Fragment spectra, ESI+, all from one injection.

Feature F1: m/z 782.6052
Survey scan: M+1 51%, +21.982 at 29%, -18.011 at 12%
1. 57.0700 ... 26 "C4H9+"
2. 67.0542 ... 29 "C5H7+"
3. 69.0305 ... 8
4. 69.0699 ... 16 "C5H9+"
5. 71.0853 ... 24 "C5H11+"
6. 79.0540 ... 15 "C6H7+"
7. 81.0698 ... 46 "C6H9+"
8. 83.0853 ... 21 "C6H11+"
9. 85.1012 ... 9 "C6H13+"
10. 91.0540 ... 12 "C7H7+"
11. 93.0697 ... 26 "C7H9+"
12. 95.0853 ... 53 "C7H11+"
13. 97.1008 ... 15 "C7H13+"
14. 107.0853 ... 17 "C8H11+"
15. 109.1007 ... 27 "C8H13+"
16. 118.8621 ... 10
17. 121.1011 ... 23 "C9H13+"
18. 123.1167 ... 12 "C9H15+"
19. 135.1164 ... 13 "C10H15+"
20. 136.9642 ... 9
21. 146.9810 ... 14
22. 184.0572 ... 9
23. 184.0735 ... 29 "C5H15NO4P+"
24. 215.7800 ... 9
25. 294.3153 ... 26 "C20H40N+"
26. 363.2868 ... 21
27. 391.3199 ... 100 "C25H43O3+"
28. 392.2914 ... 29 "C20H43NO4P+"
29. 430.1530 ... 9
30. 509.4547 ... 20 "C32H61O4+"
31. 523.4670 ... 14
32. 537.4836 ... 17
33. 599.4941 ... 12
-> Ion formula C45H85NO7P+; adduct and structure open. Retention 13.7 min.

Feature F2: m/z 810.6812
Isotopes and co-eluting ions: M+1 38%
1. 184.0731 ... 30
2. 185.0763 ... 4
3. 252.2677 ... 17 "C17H34N+"
4. 264.2679 ... 100 "C18H34N+"
5. 282.2791 ... 6 "C18H36NO+"
6. 630.6155 ... 6 "C42H80NO2+"
7. 632.6328 ... 3
-> [M+H]+ of HexCer 18:1;O2/24:1, C48H91NO8 (rule-based lipid annotation). Double-bond positions are not determined. Retention 13.8 min.

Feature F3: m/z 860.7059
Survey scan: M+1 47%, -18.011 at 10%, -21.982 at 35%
1. 82.0500 ... 4
2. 86.0963 ... 7 "C5H12N+"
3. 174.0842 ... 6
4. 184.0729 ... 41 "C5H15NO4P+"
5. 247.2929 ... 5
6. 301.8358 ... 5
7. 306.8386 ... 5
8. 329.3490 ... 6
9. 860.7068 ... 100 "C49H99NO8P+ precursor"
-> PC 41:0, C49H98NO8P, [M+H]+; phosphatidylcholine by its class-specific fragments. Retention 13.8 min.

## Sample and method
Species: Homo sapiens
Instrument: Thermo Q Exactive Orbitrap
Material: lung cancer cells
Genotype: wild type
Time: 24 hours
Strain: A549
Method: reversed phase C18, positive mode
This injection: chromatography: Reversed phase; Phenomenex Kinetex C18 (150 x 2.1mm,2.6um)
Project: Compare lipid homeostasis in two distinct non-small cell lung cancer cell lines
